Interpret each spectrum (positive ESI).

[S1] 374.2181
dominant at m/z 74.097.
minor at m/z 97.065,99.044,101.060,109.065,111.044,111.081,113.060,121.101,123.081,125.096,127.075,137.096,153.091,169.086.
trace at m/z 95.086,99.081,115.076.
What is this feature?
Ion formula C18H32NO7+; adduct and structure open. Elutes at 5.4 min.
Annotated peaks: 169.086 = C9H13O3+ | 153.091 = C9H13O2+ | 137.096 = C9H13O+ | 127.075 = C7H11O2+ | 125.096 = C8H13O+ | 123.081 = C8H11O+ | 121.101 = C9H13+ | 115.076 = C6H11O2+ | 113.060 = C6H9O2+ | 111.081 = C7H11O+ | 111.044 = C6H7O2+ | 109.065 = C7H9O+ | 101.060 = C5H9O2+ | 99.081 = C6H11O+ | 99.044 = C5H7O2+ | 97.065 = C6H9O+ | 95.086 = C7H11+

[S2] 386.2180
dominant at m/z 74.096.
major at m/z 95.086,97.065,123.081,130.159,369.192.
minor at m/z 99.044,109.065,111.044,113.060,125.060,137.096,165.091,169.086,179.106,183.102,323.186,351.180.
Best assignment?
Ion formula C19H32NO7+; adduct and structure open. Elutes at 5.4 min.
Annotated peaks: 369.192 = C19H29O7+ | 351.180 = C19H27O6+ | 323.186 = C18H27O5+ | 183.102 = C10H15O3+ | 179.106 = C11H15O2+ | 169.086 = C9H13O3+ | 165.091 = C10H13O2+ | 137.096 = C9H13O+ | 125.060 = C7H9O2+ | 123.081 = C8H11O+ | 113.060 = C6H9O2+ | 111.044 = C6H7O2+ | 109.065 = C7H9O+ | 99.044 = C5H7O2+ | 97.065 = C6H9O+ | 95.086 = C7H11+

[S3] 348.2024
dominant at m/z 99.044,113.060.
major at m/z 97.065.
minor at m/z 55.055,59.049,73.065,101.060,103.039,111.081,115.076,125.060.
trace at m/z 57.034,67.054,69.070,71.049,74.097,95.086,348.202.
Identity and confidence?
Ion C16H30NO7+, likely [M+NH4]+ of C16H26O7; structure open. Elutes at 5.4 min.
Annotated peaks: 348.202 = C16H30NO7+ (precursor) | 125.060 = C7H9O2+ | 115.076 = C6H11O2+ | 113.060 = C6H9O2+ | 111.081 = C7H11O+ | 103.039 = C4H7O3+ | 101.060 = C5H9O2+ | 99.044 = C5H7O2+ | 97.065 = C6H9O+ | 95.086 = C7H11+ | 73.065 = C4H9O+ | 71.049 = C4H7O+ | 69.070 = C5H9+ | 67.054 = C5H7+ | 59.049 = C3H7O+ | 57.034 = C3H5O+ | 55.055 = C4H7+

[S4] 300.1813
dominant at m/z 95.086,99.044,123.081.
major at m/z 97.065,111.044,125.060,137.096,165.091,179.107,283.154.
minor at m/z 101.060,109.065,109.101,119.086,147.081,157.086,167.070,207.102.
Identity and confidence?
Ion C15H26NO5+, likely [M+NH4]+ of C15H22O5; structure open. Elutes at 5.4 min.
Annotated peaks: 283.154 = C15H23O5+ | 207.102 = C12H15O3+ | 179.107 = C11H15O2+ | 167.070 = C9H11O3+ | 165.091 = C10H13O2+ | 157.086 = C8H13O3+ | 147.081 = C10H11O+ | 137.096 = C9H13O+ | 125.060 = C7H9O2+ | 123.081 = C8H11O+ | 119.086 = C9H11+ | 111.044 = C6H7O2+ | 109.101 = C8H13+ | 109.065 = C7H9O+ | 101.060 = C5H9O2+ | 99.044 = C5H7O2+ | 97.065 = C6H9O+ | 95.086 = C7H11+

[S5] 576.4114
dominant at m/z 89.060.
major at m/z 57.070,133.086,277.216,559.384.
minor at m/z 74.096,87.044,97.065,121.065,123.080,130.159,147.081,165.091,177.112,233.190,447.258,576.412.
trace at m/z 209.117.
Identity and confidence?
Ion formula C30H58NO9+; adduct and structure open. Elutes at 5.4 min.
Annotated peaks: 576.412 = C30H58NO9+ (precursor) | 559.384 = C30H55O9+ | 447.258 = C22H39O9+ | 277.216 = C18H29O2+ | 233.190 = C16H25O+ | 209.117 = C12H17O3+ | 177.112 = C8H17O4+ | 165.091 = C10H13O2+ | 147.081 = C10H11O+ | 133.086 = C6H13O3+ | 123.080 = C8H11O+ | 121.065 = C8H9O+ | 97.065 = C6H9O+ | 89.060 = C4H9O2+ | 87.044 = C4H7O2+ | 57.070 = C4H9+

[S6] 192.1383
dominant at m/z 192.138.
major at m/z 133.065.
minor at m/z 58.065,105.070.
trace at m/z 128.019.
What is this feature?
Ion formula C12H18NO+; adduct and structure open. Elutes at 5.4 min.
Annotated peaks: 192.138 = C12H18NO+ (precursor) | 133.065 = C9H9O+ | 105.070 = C8H9+ | 58.065 = C3H8N+
Possible structures for C12H18NO [M]+ (probability): 0.30 (4-acetylphenyl)methyl-trimethylazanium, CC(=O)c1ccc(C[N+](C)(C)C)cc1 | 0.70 none of these

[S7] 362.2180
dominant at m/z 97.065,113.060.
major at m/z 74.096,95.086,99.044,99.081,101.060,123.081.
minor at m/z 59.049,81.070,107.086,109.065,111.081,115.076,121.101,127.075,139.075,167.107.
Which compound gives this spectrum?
Ion formula C17H32NO7+; adduct and structure open. Elutes at 5.4 min.
Annotated peaks: 167.107 = C10H15O2+ | 139.075 = C8H11O2+ | 127.075 = C7H11O2+ | 123.081 = C8H11O+ | 121.101 = C9H13+ | 115.076 = C6H11O2+ | 113.060 = C6H9O2+ | 111.081 = C7H11O+ | 109.065 = C7H9O+ | 107.086 = C8H11+ | 101.060 = C5H9O2+ | 99.081 = C6H11O+ | 99.044 = C5H7O2+ | 97.065 = C6H9O+ | 95.086 = C7H11+ | 81.070 = C6H9+ | 59.049 = C3H7O+

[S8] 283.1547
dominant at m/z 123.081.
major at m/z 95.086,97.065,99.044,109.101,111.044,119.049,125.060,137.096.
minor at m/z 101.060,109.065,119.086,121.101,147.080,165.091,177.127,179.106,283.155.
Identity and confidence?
Ion formula C15H23O5+; adduct and structure open. Possibly an in-source product of S4. Elutes at 5.4 min.
Annotated peaks: 283.155 = C15H23O5+ (precursor) | 179.106 = C11H15O2+ | 177.127 = C12H17O+ | 165.091 = C10H13O2+ | 147.080 = C10H11O+ | 137.096 = C9H13O+ | 125.060 = C7H9O2+ | 123.081 = C8H11O+ | 121.101 = C9H13+ | 119.086 = C9H11+ | 119.049 = C8H7O+ | 111.044 = C6H7O2+ | 109.101 = C8H13+ | 109.065 = C7H9O+ | 101.060 = C5H9O2+ | 99.044 = C5H7O2+ | 97.065 = C6H9O+ | 95.086 = C7H11+

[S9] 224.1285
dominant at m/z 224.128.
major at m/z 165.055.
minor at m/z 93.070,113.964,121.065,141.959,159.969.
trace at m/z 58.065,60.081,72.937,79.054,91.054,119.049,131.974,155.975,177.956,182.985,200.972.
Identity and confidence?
Ion formula C12H18NO3+; adduct and structure open. Elutes at 5.4 min.
Annotated peaks: 224.128 = C12H18NO3+ (precursor) | 165.055 = C9H9O3+ | 121.065 = C8H9O+ | 119.049 = C8H7O+ | 93.070 = C7H9+ | 91.054 = C7H7+ | 79.054 = C6H7+ | 60.081 = C3H10N+ | 58.065 = C3H8N+

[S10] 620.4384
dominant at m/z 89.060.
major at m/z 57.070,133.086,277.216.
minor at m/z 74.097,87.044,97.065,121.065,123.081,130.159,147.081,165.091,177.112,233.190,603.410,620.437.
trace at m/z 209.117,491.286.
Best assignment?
Ion formula C32H62NO10+; adduct and structure open. Elutes at 5.4 min.
Annotated peaks: 620.437 = C32H62NO10+ (precursor) | 603.410 = C32H59O10+ | 491.286 = C24H43O10+ | 277.216 = C18H29O2+ | 233.190 = C16H25O+ | 209.117 = C12H17O3+ | 177.112 = C8H17O4+ | 165.091 = C10H13O2+ | 147.081 = C10H11O+ | 133.086 = C6H13O3+ | 123.081 = C8H11O+ | 121.065 = C8H9O+ | 97.065 = C6H9O+ | 89.060 = C4H9O2+ | 87.044 = C4H7O2+ | 57.070 = C4H9+

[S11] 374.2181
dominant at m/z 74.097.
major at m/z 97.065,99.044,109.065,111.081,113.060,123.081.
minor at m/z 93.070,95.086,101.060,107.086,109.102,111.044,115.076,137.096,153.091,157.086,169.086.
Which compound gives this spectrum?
Ion formula C18H32NO7+; adduct and structure open. Elutes at 5.5 min.
Annotated peaks: 169.086 = C9H13O3+ | 157.086 = C8H13O3+ | 153.091 = C9H13O2+ | 137.096 = C9H13O+ | 123.081 = C8H11O+ | 115.076 = C6H11O2+ | 113.060 = C6H9O2+ | 111.081 = C7H11O+ | 111.044 = C6H7O2+ | 109.102 = C8H13+ | 109.065 = C7H9O+ | 107.086 = C8H11+ | 101.060 = C5H9O2+ | 99.044 = C5H7O2+ | 97.065 = C6H9O+ | 95.086 = C7H11+ | 93.070 = C7H9+

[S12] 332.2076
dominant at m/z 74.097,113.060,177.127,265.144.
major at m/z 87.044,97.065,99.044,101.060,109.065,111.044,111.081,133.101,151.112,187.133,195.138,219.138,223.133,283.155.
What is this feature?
Ion formula C16H30NO6+; adduct and structure open. Elutes at 5.5 min.
Annotated peaks: 283.155 = C15H23O5+ | 265.144 = C15H21O4+ | 223.133 = C13H19O3+ | 219.138 = C14H19O2+ | 195.138 = C12H19O2+ | 187.133 = C10H19O3+ | 177.127 = C12H17O+ | 151.112 = C10H15O+ | 133.101 = C10H13+ | 113.060 = C6H9O2+ | 111.081 = C7H11O+ | 111.044 = C6H7O2+ | 109.065 = C7H9O+ | 101.060 = C5H9O2+ | 99.044 = C5H7O2+ | 97.065 = C6H9O+ | 87.044 = C4H7O2+

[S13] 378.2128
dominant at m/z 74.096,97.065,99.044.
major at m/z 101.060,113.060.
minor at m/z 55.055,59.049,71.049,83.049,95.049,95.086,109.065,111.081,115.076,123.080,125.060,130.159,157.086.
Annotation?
Ion formula C17H32NO8+; adduct and structure open. Elutes at 5.5 min.
Annotated peaks: 157.086 = C8H13O3+ | 125.060 = C7H9O2+ | 123.080 = C8H11O+ | 115.076 = C6H11O2+ | 113.060 = C6H9O2+ | 111.081 = C7H11O+ | 109.065 = C7H9O+ | 101.060 = C5H9O2+ | 99.044 = C5H7O2+ | 97.065 = C6H9O+ | 95.086 = C7H11+ | 95.049 = C6H7O+ | 83.049 = C5H7O+ | 71.049 = C4H7O+ | 59.049 = C3H7O+ | 55.055 = C4H7+

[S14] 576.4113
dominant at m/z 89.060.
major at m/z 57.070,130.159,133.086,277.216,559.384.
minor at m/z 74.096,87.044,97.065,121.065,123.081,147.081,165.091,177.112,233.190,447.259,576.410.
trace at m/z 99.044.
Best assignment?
Ion formula C30H58NO9+; adduct and structure open. Elutes at 5.5 min.
Annotated peaks: 576.410 = C30H58NO9+ (precursor) | 559.384 = C30H55O9+ | 447.259 = C22H39O9+ | 277.216 = C18H29O2+ | 233.190 = C16H25O+ | 177.112 = C8H17O4+ | 165.091 = C10H13O2+ | 147.081 = C10H11O+ | 133.086 = C6H13O3+ | 123.081 = C8H11O+ | 121.065 = C8H9O+ | 99.044 = C5H7O2+ | 97.065 = C6H9O+ | 89.060 = C4H9O2+ | 87.044 = C4H7O2+ | 57.070 = C4H9+

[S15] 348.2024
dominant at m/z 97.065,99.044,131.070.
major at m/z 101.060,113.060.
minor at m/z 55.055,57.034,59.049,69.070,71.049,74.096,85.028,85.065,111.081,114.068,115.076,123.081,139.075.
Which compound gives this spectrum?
Ion formula C16H30NO7+; adduct and structure open. Elutes at 5.5 min.
Annotated peaks: 139.075 = C8H11O2+ | 131.070 = C6H11O3+ | 123.081 = C8H11O+ | 115.076 = C6H11O2+ | 113.060 = C6H9O2+ | 111.081 = C7H11O+ | 101.060 = C5H9O2+ | 99.044 = C5H7O2+ | 97.065 = C6H9O+ | 85.065 = C5H9O+ | 85.028 = C4H5O2+ | 71.049 = C4H7O+ | 69.070 = C5H9+ | 59.049 = C3H7O+ | 57.034 = C3H5O+ | 55.055 = C4H7+

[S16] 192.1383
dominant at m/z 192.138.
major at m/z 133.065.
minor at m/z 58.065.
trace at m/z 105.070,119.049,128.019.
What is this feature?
Ion formula C12H18NO+; adduct and structure open. Elutes at 5.5 min.
Annotated peaks: 192.138 = C12H18NO+ (precursor) | 133.065 = C9H9O+ | 119.049 = C8H7O+ | 105.070 = C8H9+ | 58.065 = C3H8N+
Possible structures for C12H18NO [M]+ (probability): 0.30 (4-acetylphenyl)methyl-trimethylazanium, CC(=O)c1ccc(C[N+](C)(C)C)cc1 | 0.70 none of these

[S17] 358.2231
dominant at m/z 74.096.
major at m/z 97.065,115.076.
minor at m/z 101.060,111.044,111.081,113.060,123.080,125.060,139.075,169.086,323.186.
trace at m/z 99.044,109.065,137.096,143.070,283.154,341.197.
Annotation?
Ion formula C18H32NO6+; adduct and structure open. Elutes at 5.5 min.
Annotated peaks: 341.197 = C18H29O6+ | 323.186 = C18H27O5+ | 283.154 = C15H23O5+ | 169.086 = C9H13O3+ | 143.070 = C7H11O3+ | 139.075 = C8H11O2+ | 137.096 = C9H13O+ | 125.060 = C7H9O2+ | 123.080 = C8H11O+ | 115.076 = C6H11O2+ | 113.060 = C6H9O2+ | 111.081 = C7H11O+ | 111.044 = C6H7O2+ | 109.065 = C7H9O+ | 101.060 = C5H9O2+ | 99.044 = C5H7O2+ | 97.065 = C6H9O+

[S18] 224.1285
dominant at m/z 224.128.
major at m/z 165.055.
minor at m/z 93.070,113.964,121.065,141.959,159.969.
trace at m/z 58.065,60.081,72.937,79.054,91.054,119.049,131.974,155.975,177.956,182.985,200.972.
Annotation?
Ion formula C12H18NO3+; adduct and structure open. Elutes at 5.5 min.
Annotated peaks: 224.128 = C12H18NO3+ (precursor) | 165.055 = C9H9O3+ | 121.065 = C8H9O+ | 119.049 = C8H7O+ | 93.070 = C7H9+ | 91.054 = C7H7+ | 79.054 = C6H7+ | 60.081 = C3H10N+ | 58.065 = C3H8N+

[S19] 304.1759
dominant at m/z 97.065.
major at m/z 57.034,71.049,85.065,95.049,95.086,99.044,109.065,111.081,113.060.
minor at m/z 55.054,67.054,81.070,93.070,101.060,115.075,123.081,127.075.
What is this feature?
Ion formula C14H26NO6+; adduct and structure open. Elutes at 5.5 min.
Annotated peaks: 127.075 = C7H11O2+ | 123.081 = C8H11O+ | 115.075 = C6H11O2+ | 113.060 = C6H9O2+ | 111.081 = C7H11O+ | 109.065 = C7H9O+ | 101.060 = C5H9O2+ | 99.044 = C5H7O2+ | 97.065 = C6H9O+ | 95.086 = C7H11+ | 95.049 = C6H7O+ | 93.070 = C7H9+ | 85.065 = C5H9O+ | 81.070 = C6H9+ | 71.049 = C4H7O+ | 67.054 = C5H7+ | 57.034 = C3H5O+ | 55.054 = C4H7+

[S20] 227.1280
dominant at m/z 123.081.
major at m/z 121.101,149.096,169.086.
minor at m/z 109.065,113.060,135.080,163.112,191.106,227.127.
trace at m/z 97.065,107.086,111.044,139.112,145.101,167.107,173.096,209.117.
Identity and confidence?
Ion formula C12H19O4+; adduct and structure open. Elutes at 5.5 min.
Annotated peaks: 227.127 = C12H19O4+ (precursor) | 209.117 = C12H17O3+ | 191.106 = C12H15O2+ | 173.096 = C12H13O+ | 169.086 = C9H13O3+ | 167.107 = C10H15O2+ | 163.112 = C11H15O+ | 149.096 = C10H13O+ | 145.101 = C11H13+ | 139.112 = C9H15O+ | 135.080 = C9H11O+ | 123.081 = C8H11O+ | 121.101 = C9H13+ | 113.060 = C6H9O2+ | 111.044 = C6H7O2+ | 109.065 = C7H9O+ | 107.086 = C8H11+ | 97.065 = C6H9O+

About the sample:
Source given for the study: Cyanobacteria
Instrument: Q Exactive
Study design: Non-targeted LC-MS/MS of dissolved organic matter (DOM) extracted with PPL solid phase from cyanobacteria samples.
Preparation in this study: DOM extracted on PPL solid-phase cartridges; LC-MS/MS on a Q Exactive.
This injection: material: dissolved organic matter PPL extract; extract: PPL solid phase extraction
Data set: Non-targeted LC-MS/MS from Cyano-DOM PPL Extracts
